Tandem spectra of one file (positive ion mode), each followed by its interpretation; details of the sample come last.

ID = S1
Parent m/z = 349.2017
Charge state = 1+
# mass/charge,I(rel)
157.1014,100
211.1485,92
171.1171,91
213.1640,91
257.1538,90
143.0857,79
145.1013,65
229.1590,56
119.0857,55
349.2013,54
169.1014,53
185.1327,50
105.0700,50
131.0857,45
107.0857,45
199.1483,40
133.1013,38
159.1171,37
Ion formula C20H29O5+; adduct and structure open. Confidence 1.00. Eluted at 569 s.
Annotated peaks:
m/z 105.0700 C8H9+
m/z 107.0857 C8H11+
m/z 119.0857 C9H11+
m/z 131.0857 C10H11+
m/z 133.1013 C10H13+
m/z 143.0857 C11H11+
m/z 157.1014 C12H13+
m/z 159.1171 C12H15+
m/z 169.1014 C13H13+
m/z 171.1171 C13H15+
m/z 185.1327 C14H17+
m/z 199.1483 C15H19+
m/z 211.1485 C16H19+
m/z 213.1640 C16H21+
m/z 229.1590 C16H21O+
m/z 257.1538 C17H21O2+
m/z 349.2013 C20H29O5+ (precursor)

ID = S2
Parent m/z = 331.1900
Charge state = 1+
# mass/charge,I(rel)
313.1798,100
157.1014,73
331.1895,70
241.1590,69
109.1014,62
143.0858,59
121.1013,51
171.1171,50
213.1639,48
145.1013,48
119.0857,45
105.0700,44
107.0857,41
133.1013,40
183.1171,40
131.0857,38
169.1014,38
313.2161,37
Best ion formula, uncertain: C20H27O4+. Confidence 0.74. Eluted at 569 s.
Annotated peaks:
m/z 105.0700 C8H9+
m/z 107.0857 C8H11+
m/z 109.1014 C8H13+
m/z 119.0857 C9H11+
m/z 121.1013 C9H13+
m/z 131.0857 C10H11+
m/z 133.1013 C10H13+
m/z 143.0858 C11H11+
m/z 157.1014 C12H13+
m/z 169.1014 C13H13+
m/z 171.1171 C13H15+
m/z 183.1171 C14H15+
m/z 213.1639 C16H21+
m/z 241.1590 C17H21O+
m/z 313.1798 C20H25O3+
m/z 331.1895 C20H27O4+ (precursor)

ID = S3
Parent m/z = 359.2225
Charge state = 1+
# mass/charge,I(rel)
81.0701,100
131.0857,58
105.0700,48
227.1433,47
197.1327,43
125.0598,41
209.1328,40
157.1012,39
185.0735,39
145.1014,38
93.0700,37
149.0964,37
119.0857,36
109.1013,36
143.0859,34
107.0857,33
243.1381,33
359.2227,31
Ion formula C22H31O4+; adduct and structure open. Confidence 1.00. Eluted at 570 s.
Possible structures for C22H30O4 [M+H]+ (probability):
Canrenoic acid, CC12CCC(=O)C=C1C=CC1C2CCC2(C)C1CCC2(O)CCC(=O)O, p=16%
Indoxamycin D, CC=C(CO)C1OC2C(C)=CC(C)(C=CC(=O)O)C3C(C)=CC1(C)C23C, p=7%
Indoxamycin F, C=C1C(O)C(C)(C=CC(=O)O)C2C(C)=CC3(C)C(C(C)=CC)OC1C23C, p=7%
Indoxamycin C, CC=C(C)C1OC2C(CO)=CC(C)(C=CC(=O)O)C3C(C)=CC1(C)C23C, p=6%
Indoxamycin B, CC=C(C)C1OC2C(C)=CC(C=CC(=O)O)(CO)C3C(C)=CC1(C)C23C, p=5%
other, p=59%
Annotated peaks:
m/z 81.0701 C6H9+
m/z 93.0700 C7H9+
m/z 105.0700 C8H9+
m/z 107.0857 C8H11+
m/z 109.1013 C8H13+
m/z 119.0857 C9H11+
m/z 125.0598 C7H9O2+
m/z 131.0857 C10H11+
m/z 143.0859 C11H11+
m/z 149.0964 C10H13O+
m/z 157.1012 C12H13+
m/z 197.1327 C15H17+
m/z 209.1328 C16H17+
m/z 227.1433 C16H19O+
m/z 243.1381 C16H19O2+
m/z 359.2227 C22H31O4+ (precursor)

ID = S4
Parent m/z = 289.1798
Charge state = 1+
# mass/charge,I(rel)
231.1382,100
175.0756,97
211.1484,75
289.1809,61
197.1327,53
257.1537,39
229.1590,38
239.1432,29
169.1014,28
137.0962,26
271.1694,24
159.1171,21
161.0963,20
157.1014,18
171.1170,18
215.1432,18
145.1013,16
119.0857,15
Ion formula C18H25O3+; adduct and structure open. Confidence 1.00. Eluted at 570 s.
Annotated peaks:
m/z 119.0857 C9H11+
m/z 137.0962 C9H13O+
m/z 157.1014 C12H13+
m/z 159.1171 C12H15+
m/z 161.0963 C11H13O+
m/z 169.1014 C13H13+
m/z 171.1170 C13H15+
m/z 175.0756 C11H11O2+
m/z 197.1327 C15H17+
m/z 211.1484 C16H19+
m/z 215.1432 C15H19O+
m/z 229.1590 C16H21O+
m/z 231.1382 C15H19O2+
m/z 239.1432 C17H19O+
m/z 257.1537 C17H21O2+
m/z 271.1694 C18H23O2+
m/z 289.1809 C18H25O3+ (precursor)

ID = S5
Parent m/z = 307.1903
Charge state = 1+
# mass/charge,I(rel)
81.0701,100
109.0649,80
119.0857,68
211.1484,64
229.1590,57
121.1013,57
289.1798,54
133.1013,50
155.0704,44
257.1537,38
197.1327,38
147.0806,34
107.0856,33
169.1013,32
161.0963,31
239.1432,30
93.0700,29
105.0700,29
Best ion formula, uncertain: C18H27O4+. Confidence 0.82. Eluted at 570 s.
Annotated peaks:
m/z 81.0701 C6H9+
m/z 93.0700 C7H9+
m/z 105.0700 C8H9+
m/z 107.0856 C8H11+
m/z 109.0649 C7H9O+
m/z 119.0857 C9H11+
m/z 121.1013 C9H13+
m/z 133.1013 C10H13+
m/z 147.0806 C10H11O+
m/z 155.0704 C8H11O3+
m/z 161.0963 C11H13O+
m/z 197.1327 C15H17+
m/z 211.1484 C16H19+
m/z 229.1590 C16H21O+
m/z 239.1432 C17H19O+
m/z 257.1537 C17H21O2+
m/z 289.1798 C18H25O3+

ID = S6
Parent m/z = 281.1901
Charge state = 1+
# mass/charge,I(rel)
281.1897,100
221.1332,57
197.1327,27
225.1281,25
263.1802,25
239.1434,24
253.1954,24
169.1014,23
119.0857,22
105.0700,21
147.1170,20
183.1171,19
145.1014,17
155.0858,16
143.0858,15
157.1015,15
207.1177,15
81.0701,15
Ion formula C20H25O+; adduct and structure open. Confidence 1.00. Eluted at 571 s.
Annotated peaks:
m/z 81.0701 C6H9+
m/z 105.0700 C8H9+
m/z 119.0857 C9H11+
m/z 143.0858 C11H11+
m/z 147.1170 C11H15+
m/z 155.0858 C12H11+
m/z 157.1015 C12H13+
m/z 169.1014 C13H13+
m/z 183.1171 C14H15+
m/z 197.1327 C15H17+
m/z 207.1177 C16H15+
m/z 221.1332 C17H17+
m/z 225.1281 C16H17O+
m/z 239.1434 C17H19O+
m/z 253.1954 C19H25+
m/z 263.1802 C20H23+
m/z 281.1897 C20H25O+ (precursor)

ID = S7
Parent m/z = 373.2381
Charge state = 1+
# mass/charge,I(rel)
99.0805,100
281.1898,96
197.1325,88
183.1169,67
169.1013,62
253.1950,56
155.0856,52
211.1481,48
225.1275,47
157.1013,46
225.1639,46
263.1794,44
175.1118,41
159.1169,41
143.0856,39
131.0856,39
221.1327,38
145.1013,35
Ion formula C23H33O4+; adduct and structure open. Confidence 0.96. Eluted at 572 s.
Annotated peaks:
m/z 99.0805 C6H11O+
m/z 131.0856 C10H11+
m/z 143.0856 C11H11+
m/z 155.0856 C12H11+
m/z 157.1013 C12H13+
m/z 159.1169 C12H15+
m/z 169.1013 C13H13+
m/z 175.1118 C12H15O+
m/z 183.1169 C14H15+
m/z 197.1325 C15H17+
m/z 211.1481 C16H19+
m/z 225.1275 C16H17O+
m/z 225.1639 C17H21+
m/z 253.1950 C19H25+
m/z 263.1794 C20H23+
m/z 281.1898 C20H25O+

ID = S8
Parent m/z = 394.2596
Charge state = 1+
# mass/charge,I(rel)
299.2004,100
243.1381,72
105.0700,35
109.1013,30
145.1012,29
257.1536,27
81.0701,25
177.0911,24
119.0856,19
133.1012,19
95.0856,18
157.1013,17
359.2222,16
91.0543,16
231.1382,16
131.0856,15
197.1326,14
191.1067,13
C22H36NO5+; most likely C22H32O5 as [M+NH4]+. No structure assigned. Confidence 0.98. Eluted at 573 s.
Annotated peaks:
m/z 81.0701 C6H9+
m/z 91.0543 C7H7+
m/z 95.0856 C7H11+
m/z 105.0700 C8H9+
m/z 109.1013 C8H13+
m/z 119.0856 C9H11+
m/z 131.0856 C10H11+
m/z 133.1012 C10H13+
m/z 157.1013 C12H13+
m/z 177.0911 C11H13O2+
m/z 191.1067 C12H15O2+
m/z 197.1326 C15H17+
m/z 231.1382 C15H19O2+
m/z 299.2004 C20H27O2+
m/z 359.2222 C22H31O4+

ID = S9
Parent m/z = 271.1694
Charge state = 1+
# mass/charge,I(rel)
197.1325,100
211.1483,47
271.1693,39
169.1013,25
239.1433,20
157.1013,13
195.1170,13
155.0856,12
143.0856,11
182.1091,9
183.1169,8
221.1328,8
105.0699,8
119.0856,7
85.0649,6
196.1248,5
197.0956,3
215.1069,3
Ion formula C18H23O2+; adduct and structure open. Confidence 1.00. Eluted at 574 s.
Annotated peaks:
m/z 85.0649 C5H9O+
m/z 105.0699 C8H9+
m/z 119.0856 C9H11+
m/z 143.0856 C11H11+
m/z 155.0856 C12H11+
m/z 157.1013 C12H13+
m/z 169.1013 C13H13+
m/z 183.1169 C14H15+
m/z 195.1170 C15H15+
m/z 197.1325 C15H17+
m/z 211.1483 C16H19+
m/z 221.1328 C17H17+
m/z 239.1433 C17H19O+
m/z 271.1693 C18H23O2+ (precursor)

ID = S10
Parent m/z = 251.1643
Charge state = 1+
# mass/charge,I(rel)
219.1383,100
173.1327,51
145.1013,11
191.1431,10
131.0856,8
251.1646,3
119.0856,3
C15H23O3+; most likely C15H22O3 as [M+H]+. No structure assigned. Confidence 0.96. Eluted at 575 s.
Possible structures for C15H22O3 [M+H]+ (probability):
C=C1C2CCC(C)(C)C1CCC(=O)C2C(=O)OC, p=6%
3-(2-adamantyl)-2-(methoxymethyl)prop-2-enoic acid, COCC(=CC1C2CC3CC(C2)CC1C3)C(=O)O, p=4%
other, p=90%
Annotated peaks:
m/z 131.0856 C10H11+
m/z 173.1327 C13H17+
m/z 191.1431 C13H19O+
m/z 219.1383 C14H19O2+
m/z 251.1646 C15H23O3+ (precursor)

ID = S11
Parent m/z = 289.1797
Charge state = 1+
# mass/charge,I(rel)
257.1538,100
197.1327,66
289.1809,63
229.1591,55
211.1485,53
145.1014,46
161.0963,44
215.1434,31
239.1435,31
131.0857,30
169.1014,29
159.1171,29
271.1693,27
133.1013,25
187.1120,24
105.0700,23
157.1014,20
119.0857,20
Ion formula C18H25O3+; adduct and structure open. Confidence 1.00. Eluted at 575 s.
Annotated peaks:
m/z 105.0700 C8H9+
m/z 119.0857 C9H11+
m/z 131.0857 C10H11+
m/z 133.1013 C10H13+
m/z 157.1014 C12H13+
m/z 159.1171 C12H15+
m/z 161.0963 C11H13O+
m/z 169.1014 C13H13+
m/z 187.1120 C13H15O+
m/z 197.1327 C15H17+
m/z 211.1485 C16H19+
m/z 215.1434 C15H19O+
m/z 229.1591 C16H21O+
m/z 239.1435 C17H19O+
m/z 257.1538 C17H21O2+
m/z 271.1693 C18H23O2+
m/z 289.1809 C18H25O3+ (precursor)

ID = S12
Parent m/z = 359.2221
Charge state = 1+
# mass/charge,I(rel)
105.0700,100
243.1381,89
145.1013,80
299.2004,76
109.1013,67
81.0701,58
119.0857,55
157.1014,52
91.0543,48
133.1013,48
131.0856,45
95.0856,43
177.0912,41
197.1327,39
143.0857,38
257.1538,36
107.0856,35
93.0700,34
Ion formula C22H31O4+; adduct and structure open. Confidence 1.00. Eluted at 576 s.
Annotated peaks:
m/z 81.0701 C6H9+
m/z 91.0543 C7H7+
m/z 93.0700 C7H9+
m/z 95.0856 C7H11+
m/z 105.0700 C8H9+
m/z 107.0856 C8H11+
m/z 109.1013 C8H13+
m/z 119.0857 C9H11+
m/z 131.0856 C10H11+
m/z 133.1013 C10H13+
m/z 143.0857 C11H11+
m/z 157.1014 C12H13+
m/z 177.0912 C11H13O2+
m/z 197.1327 C15H17+
m/z 243.1381 C16H19O2+
m/z 257.1538 C17H21O2+
m/z 299.2004 C20H27O2+

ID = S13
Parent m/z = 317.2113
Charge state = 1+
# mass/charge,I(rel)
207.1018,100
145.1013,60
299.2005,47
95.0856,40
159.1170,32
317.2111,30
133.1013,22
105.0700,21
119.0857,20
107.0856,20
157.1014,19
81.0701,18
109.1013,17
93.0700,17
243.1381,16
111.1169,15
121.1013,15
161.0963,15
Ion formula C20H29O3+; adduct and structure open. Confidence 1.00. Eluted at 577 s.
Annotated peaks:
m/z 81.0701 C6H9+
m/z 93.0700 C7H9+
m/z 95.0856 C7H11+
m/z 105.0700 C8H9+
m/z 107.0856 C8H11+
m/z 109.1013 C8H13+
m/z 111.1169 C8H15+
m/z 119.0857 C9H11+
m/z 121.1013 C9H13+
m/z 133.1013 C10H13+
m/z 157.1014 C12H13+
m/z 159.1170 C12H15+
m/z 161.0963 C11H13O+
m/z 207.1018 C12H15O3+
m/z 243.1381 C16H19O2+
m/z 299.2005 C20H27O2+
m/z 317.2111 C20H29O3+ (precursor)

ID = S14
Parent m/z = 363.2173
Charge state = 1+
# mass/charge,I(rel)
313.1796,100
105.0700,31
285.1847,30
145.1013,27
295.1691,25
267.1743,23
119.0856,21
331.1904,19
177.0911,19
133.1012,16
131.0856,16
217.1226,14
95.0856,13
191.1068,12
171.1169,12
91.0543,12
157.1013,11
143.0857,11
C21H31O5+; most likely C21H30O5 as [M+H]+. No structure assigned. Confidence 0.90. Eluted at 577 s.
Annotated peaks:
m/z 91.0543 C7H7+
m/z 95.0856 C7H11+
m/z 105.0700 C8H9+
m/z 119.0856 C9H11+
m/z 131.0856 C10H11+
m/z 133.1012 C10H13+
m/z 143.0857 C11H11+
m/z 157.1013 C12H13+
m/z 171.1169 C13H15+
m/z 177.0911 C11H13O2+
m/z 191.1068 C12H15O2+
m/z 217.1226 C14H17O2+
m/z 267.1743 C19H23O+
m/z 285.1847 C19H25O2+
m/z 295.1691 C20H23O2+
m/z 313.1796 C20H25O3+
m/z 331.1904 C20H27O4+

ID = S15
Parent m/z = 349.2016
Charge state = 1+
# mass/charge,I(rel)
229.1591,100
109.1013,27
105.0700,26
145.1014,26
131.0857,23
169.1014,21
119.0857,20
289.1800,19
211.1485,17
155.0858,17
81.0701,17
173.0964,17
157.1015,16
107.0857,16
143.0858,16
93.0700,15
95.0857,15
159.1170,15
C20H29O5+; most likely C20H28O5 as [M+H]+. No structure assigned. Confidence 0.83. Eluted at 580 s.
Annotated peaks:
m/z 81.0701 C6H9+
m/z 93.0700 C7H9+
m/z 95.0857 C7H11+
m/z 105.0700 C8H9+
m/z 107.0857 C8H11+
m/z 109.1013 C8H13+
m/z 119.0857 C9H11+
m/z 131.0857 C10H11+
m/z 143.0858 C11H11+
m/z 155.0858 C12H11+
m/z 157.1015 C12H13+
m/z 159.1170 C12H15+
m/z 169.1014 C13H13+
m/z 173.0964 C12H13O+
m/z 211.1485 C16H19+
m/z 229.1591 C16H21O+
m/z 289.1800 C18H25O3+

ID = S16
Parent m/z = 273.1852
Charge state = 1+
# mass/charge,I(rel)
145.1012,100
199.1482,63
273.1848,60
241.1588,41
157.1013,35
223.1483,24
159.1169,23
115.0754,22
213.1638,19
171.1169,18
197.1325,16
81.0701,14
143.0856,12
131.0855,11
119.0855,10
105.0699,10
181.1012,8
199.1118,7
Ion formula C18H25O2+; adduct and structure open. Confidence 0.96. Eluted at 581 s.
Annotated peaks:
m/z 81.0701 C6H9+
m/z 105.0699 C8H9+
m/z 115.0754 C6H11O2+
m/z 119.0855 C9H11+
m/z 131.0855 C10H11+
m/z 143.0856 C11H11+
m/z 157.1013 C12H13+
m/z 159.1169 C12H15+
m/z 171.1169 C13H15+
m/z 197.1325 C15H17+
m/z 199.1118 C14H15O+
m/z 199.1482 C15H19+
m/z 213.1638 C16H21+
m/z 223.1483 C17H19+
m/z 241.1588 C17H21O+
m/z 273.1848 C18H25O2+ (precursor)

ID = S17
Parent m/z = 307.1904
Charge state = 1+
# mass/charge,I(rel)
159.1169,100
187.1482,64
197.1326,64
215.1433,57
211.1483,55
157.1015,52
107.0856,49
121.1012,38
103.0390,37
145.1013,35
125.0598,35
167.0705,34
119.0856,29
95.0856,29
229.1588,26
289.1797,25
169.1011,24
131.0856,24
Ion formula C18H27O4+; adduct and structure open. Confidence 0.91. Eluted at 581 s.
Annotated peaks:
m/z 95.0856 C7H11+
m/z 103.0390 C4H7O3+
m/z 107.0856 C8H11+
m/z 119.0856 C9H11+
m/z 121.1012 C9H13+
m/z 125.0598 C7H9O2+
m/z 131.0856 C10H11+
m/z 157.1015 C12H13+
m/z 159.1169 C12H15+
m/z 167.0705 C9H11O3+
m/z 187.1482 C14H19+
m/z 197.1326 C15H17+
m/z 211.1483 C16H19+
m/z 215.1433 C15H19O+
m/z 229.1588 C16H21O+
m/z 289.1797 C18H25O3+

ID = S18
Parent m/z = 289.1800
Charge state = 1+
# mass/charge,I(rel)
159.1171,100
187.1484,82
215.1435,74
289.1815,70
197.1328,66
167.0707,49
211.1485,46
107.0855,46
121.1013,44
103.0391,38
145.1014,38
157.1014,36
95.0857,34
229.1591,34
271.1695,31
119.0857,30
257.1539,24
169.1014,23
Ion formula C18H25O3+; adduct and structure open. Confidence 1.00. Eluted at 581 s.
Annotated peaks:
m/z 95.0857 C7H11+
m/z 103.0391 C4H7O3+
m/z 107.0855 C8H11+
m/z 119.0857 C9H11+
m/z 121.1013 C9H13+
m/z 157.1014 C12H13+
m/z 159.1171 C12H15+
m/z 167.0707 C9H11O3+
m/z 169.1014 C13H13+
m/z 187.1484 C14H19+
m/z 197.1328 C15H17+
m/z 211.1485 C16H19+
m/z 215.1435 C15H19O+
m/z 229.1591 C16H21O+
m/z 257.1539 C17H21O2+
m/z 271.1695 C18H23O2+
m/z 289.1815 C18H25O3+ (precursor)

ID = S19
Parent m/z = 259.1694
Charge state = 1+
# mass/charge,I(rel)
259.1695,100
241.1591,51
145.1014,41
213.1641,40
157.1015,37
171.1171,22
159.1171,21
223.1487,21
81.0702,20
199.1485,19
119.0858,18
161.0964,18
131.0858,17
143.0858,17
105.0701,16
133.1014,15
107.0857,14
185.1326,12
Ion formula C17H23O2+; adduct and structure open. Confidence 1.00. Eluted at 582 s.
Annotated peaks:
m/z 81.0702 C6H9+
m/z 105.0701 C8H9+
m/z 107.0857 C8H11+
m/z 119.0858 C9H11+
m/z 131.0858 C10H11+
m/z 133.1014 C10H13+
m/z 143.0858 C11H11+
m/z 157.1015 C12H13+
m/z 159.1171 C12H15+
m/z 161.0964 C11H13O+
m/z 171.1171 C13H15+
m/z 185.1326 C14H17+
m/z 199.1485 C15H19+
m/z 213.1641 C16H21+
m/z 223.1487 C17H19+
m/z 241.1591 C17H21O+
m/z 259.1695 C17H23O2+ (precursor)

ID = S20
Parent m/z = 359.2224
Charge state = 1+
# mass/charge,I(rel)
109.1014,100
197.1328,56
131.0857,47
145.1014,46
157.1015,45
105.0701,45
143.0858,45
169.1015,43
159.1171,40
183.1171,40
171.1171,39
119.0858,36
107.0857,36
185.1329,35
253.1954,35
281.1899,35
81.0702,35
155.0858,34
Ion formula C22H31O4+; adduct and structure open. Confidence 1.00. Eluted at 583 s.
Annotated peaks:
m/z 81.0702 C6H9+
m/z 105.0701 C8H9+
m/z 107.0857 C8H11+
m/z 109.1014 C8H13+
m/z 119.0858 C9H11+
m/z 131.0857 C10H11+
m/z 143.0858 C11H11+
m/z 155.0858 C12H11+
m/z 157.1015 C12H13+
m/z 159.1171 C12H15+
m/z 169.1015 C13H13+
m/z 171.1171 C13H15+
m/z 183.1171 C14H15+
m/z 185.1329 C14H17+
m/z 197.1328 C15H17+
m/z 253.1954 C19H25+
m/z 281.1899 C20H25O+

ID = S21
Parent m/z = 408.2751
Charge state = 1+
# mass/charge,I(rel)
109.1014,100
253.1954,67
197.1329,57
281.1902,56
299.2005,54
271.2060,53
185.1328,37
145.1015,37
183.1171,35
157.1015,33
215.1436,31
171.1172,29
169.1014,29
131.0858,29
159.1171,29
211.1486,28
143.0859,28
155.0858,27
Ion formula C23H38NO5+; adduct and structure open. Confidence 1.00. Eluted at 583 s.
Annotated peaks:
m/z 109.1014 C8H13+
m/z 131.0858 C10H11+
m/z 143.0859 C11H11+
m/z 155.0858 C12H11+
m/z 157.1015 C12H13+
m/z 159.1171 C12H15+
m/z 169.1014 C13H13+
m/z 171.1172 C13H15+
m/z 183.1171 C14H15+
m/z 185.1328 C14H17+
m/z 197.1329 C15H17+
m/z 211.1486 C16H19+
m/z 215.1436 C15H19O+
m/z 271.2060 C19H27O+
m/z 281.1902 C20H25O+
m/z 299.2005 C20H27O2+

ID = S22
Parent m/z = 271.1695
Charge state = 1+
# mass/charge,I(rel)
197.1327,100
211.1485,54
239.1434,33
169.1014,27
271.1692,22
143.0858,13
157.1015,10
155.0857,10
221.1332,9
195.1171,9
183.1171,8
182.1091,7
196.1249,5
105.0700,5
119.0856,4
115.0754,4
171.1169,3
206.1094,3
Ion formula C18H23O2+; adduct and structure open. Confidence 1.00. Eluted at 584 s.
Annotated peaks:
m/z 105.0700 C8H9+
m/z 119.0856 C9H11+
m/z 143.0858 C11H11+
m/z 155.0857 C12H11+
m/z 157.1015 C12H13+
m/z 169.1014 C13H13+
m/z 183.1171 C14H15+
m/z 195.1171 C15H15+
m/z 197.1327 C15H17+
m/z 211.1485 C16H19+
m/z 221.1332 C17H17+
m/z 239.1434 C17H19O+
m/z 271.1692 C18H23O2+ (precursor)

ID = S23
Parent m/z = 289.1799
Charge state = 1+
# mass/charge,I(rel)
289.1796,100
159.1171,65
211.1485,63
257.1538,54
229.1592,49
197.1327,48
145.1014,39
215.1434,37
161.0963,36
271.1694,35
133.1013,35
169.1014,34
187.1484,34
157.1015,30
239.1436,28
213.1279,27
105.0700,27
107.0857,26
Ion formula C18H25O3+; adduct and structure open. Confidence 1.00. Eluted at 587 s.
Annotated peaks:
m/z 105.0700 C8H9+
m/z 107.0857 C8H11+
m/z 133.1013 C10H13+
m/z 157.1015 C12H13+
m/z 159.1171 C12H15+
m/z 161.0963 C11H13O+
m/z 169.1014 C13H13+
m/z 187.1484 C14H19+
m/z 197.1327 C15H17+
m/z 211.1485 C16H19+
m/z 213.1279 C15H17O+
m/z 215.1434 C15H19O+
m/z 229.1592 C16H21O+
m/z 239.1436 C17H19O+
m/z 257.1538 C17H21O2+
m/z 271.1694 C18H23O2+
m/z 289.1796 C18H25O3+ (precursor)

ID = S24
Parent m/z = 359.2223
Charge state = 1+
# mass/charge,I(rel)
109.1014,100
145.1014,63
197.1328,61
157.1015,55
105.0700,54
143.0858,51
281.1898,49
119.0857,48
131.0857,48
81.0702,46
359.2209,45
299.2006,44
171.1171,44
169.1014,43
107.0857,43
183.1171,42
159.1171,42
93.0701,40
Ion formula C22H31O4+; adduct and structure open. Confidence 1.00. Eluted at 588 s.
Annotated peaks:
m/z 81.0702 C6H9+
m/z 93.0701 C7H9+
m/z 105.0700 C8H9+
m/z 107.0857 C8H11+
m/z 109.1014 C8H13+
m/z 119.0857 C9H11+
m/z 131.0857 C10H11+
m/z 143.0858 C11H11+
m/z 157.1015 C12H13+
m/z 159.1171 C12H15+
m/z 169.1014 C13H13+
m/z 171.1171 C13H15+
m/z 183.1171 C14H15+
m/z 197.1328 C15H17+
m/z 281.1898 C20H25O+
m/z 299.2006 C20H27O2+
m/z 359.2209 C22H31O4+ (precursor)

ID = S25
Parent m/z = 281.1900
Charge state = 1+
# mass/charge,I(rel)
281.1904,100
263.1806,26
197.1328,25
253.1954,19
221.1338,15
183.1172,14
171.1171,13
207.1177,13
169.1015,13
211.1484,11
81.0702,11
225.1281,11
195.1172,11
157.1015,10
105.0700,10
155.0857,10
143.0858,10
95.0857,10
Ion formula C20H25O+; adduct and structure open. Confidence 1.00. Eluted at 591 s.
Annotated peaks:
m/z 81.0702 C6H9+
m/z 95.0857 C7H11+
m/z 105.0700 C8H9+
m/z 143.0858 C11H11+
m/z 155.0857 C12H11+
m/z 157.1015 C12H13+
m/z 169.1015 C13H13+
m/z 171.1171 C13H15+
m/z 183.1172 C14H15+
m/z 195.1172 C15H15+
m/z 197.1328 C15H17+
m/z 207.1177 C16H15+
m/z 211.1484 C16H19+
m/z 221.1338 C17H17+
m/z 225.1281 C16H17O+
m/z 253.1954 C19H25+
m/z 263.1806 C20H23+
m/z 281.1904 C20H25O+ (precursor)

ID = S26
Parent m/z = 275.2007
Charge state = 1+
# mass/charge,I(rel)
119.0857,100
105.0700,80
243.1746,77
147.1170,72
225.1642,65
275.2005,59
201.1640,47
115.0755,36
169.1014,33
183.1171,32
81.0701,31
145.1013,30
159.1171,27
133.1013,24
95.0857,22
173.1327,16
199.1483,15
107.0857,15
Ion formula C18H27O2+; adduct and structure open. Confidence 1.00. Eluted at 595 s.
Annotated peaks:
m/z 81.0701 C6H9+
m/z 95.0857 C7H11+
m/z 105.0700 C8H9+
m/z 107.0857 C8H11+
m/z 115.0755 C6H11O2+
m/z 119.0857 C9H11+
m/z 133.1013 C10H13+
m/z 147.1170 C11H15+
m/z 159.1171 C12H15+
m/z 173.1327 C13H17+
m/z 199.1483 C15H19+
m/z 201.1640 C15H21+
m/z 225.1642 C17H21+
m/z 243.1746 C17H23O+
m/z 275.2005 C18H27O2+ (precursor)

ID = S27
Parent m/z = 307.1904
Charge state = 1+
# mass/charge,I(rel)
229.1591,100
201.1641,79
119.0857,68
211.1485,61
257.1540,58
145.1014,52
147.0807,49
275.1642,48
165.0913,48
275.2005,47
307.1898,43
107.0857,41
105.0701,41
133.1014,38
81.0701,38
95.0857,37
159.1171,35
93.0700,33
Ion formula C18H27O4+; adduct and structure open. Confidence 0.98. Eluted at 596 s.
Annotated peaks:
m/z 81.0701 C6H9+
m/z 93.0700 C7H9+
m/z 95.0857 C7H11+
m/z 105.0701 C8H9+
m/z 107.0857 C8H11+
m/z 119.0857 C9H11+
m/z 133.1014 C10H13+
m/z 147.0807 C10H11O+
m/z 159.1171 C12H15+
m/z 165.0913 C10H13O2+
m/z 201.1641 C15H21+
m/z 211.1485 C16H19+
m/z 229.1591 C16H21O+
m/z 257.1540 C17H21O2+
m/z 275.1642 C17H23O3+
m/z 307.1898 C18H27O4+ (precursor)

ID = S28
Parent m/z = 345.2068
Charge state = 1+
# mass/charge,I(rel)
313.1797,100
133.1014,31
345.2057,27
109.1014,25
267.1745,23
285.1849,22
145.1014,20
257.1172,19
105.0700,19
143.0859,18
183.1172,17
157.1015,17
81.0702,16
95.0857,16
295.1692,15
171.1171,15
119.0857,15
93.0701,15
Ion formula C21H29O4+; adduct and structure open. Confidence 1.00. Eluted at 596 s.
Annotated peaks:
m/z 81.0702 C6H9+
m/z 93.0701 C7H9+
m/z 95.0857 C7H11+
m/z 105.0700 C8H9+
m/z 109.1014 C8H13+
m/z 119.0857 C9H11+
m/z 133.1014 C10H13+
m/z 143.0859 C11H11+
m/z 157.1015 C12H13+
m/z 171.1171 C13H15+
m/z 183.1172 C14H15+
m/z 257.1172 C16H17O3+
m/z 267.1745 C19H23O+
m/z 285.1849 C19H25O2+
m/z 295.1692 C20H23O2+
m/z 313.1797 C20H25O3+
m/z 345.2057 C21H29O4+ (precursor)

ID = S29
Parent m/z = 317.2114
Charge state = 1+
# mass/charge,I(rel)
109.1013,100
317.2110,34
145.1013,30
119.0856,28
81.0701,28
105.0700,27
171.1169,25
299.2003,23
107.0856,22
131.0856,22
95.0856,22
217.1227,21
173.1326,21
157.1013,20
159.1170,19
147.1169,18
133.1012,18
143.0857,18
Ion formula C20H29O3+; adduct and structure open. Confidence 1.00. Eluted at 600 s.
Annotated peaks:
m/z 81.0701 C6H9+
m/z 95.0856 C7H11+
m/z 105.0700 C8H9+
m/z 107.0856 C8H11+
m/z 109.1013 C8H13+
m/z 119.0856 C9H11+
m/z 131.0856 C10H11+
m/z 133.1012 C10H13+
m/z 143.0857 C11H11+
m/z 147.1169 C11H15+
m/z 157.1013 C12H13+
m/z 159.1170 C12H15+
m/z 171.1169 C13H15+
m/z 173.1326 C13H17+
m/z 217.1227 C14H17O2+
m/z 299.2003 C20H27O2+
m/z 317.2110 C20H29O3+ (precursor)

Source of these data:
Source given for the study: environmental samples
Instrument: Q Exactive
Setting: coral reef, Moorea
Material: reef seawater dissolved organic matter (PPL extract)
Extract: solid-phase extraction (PPL)
Project: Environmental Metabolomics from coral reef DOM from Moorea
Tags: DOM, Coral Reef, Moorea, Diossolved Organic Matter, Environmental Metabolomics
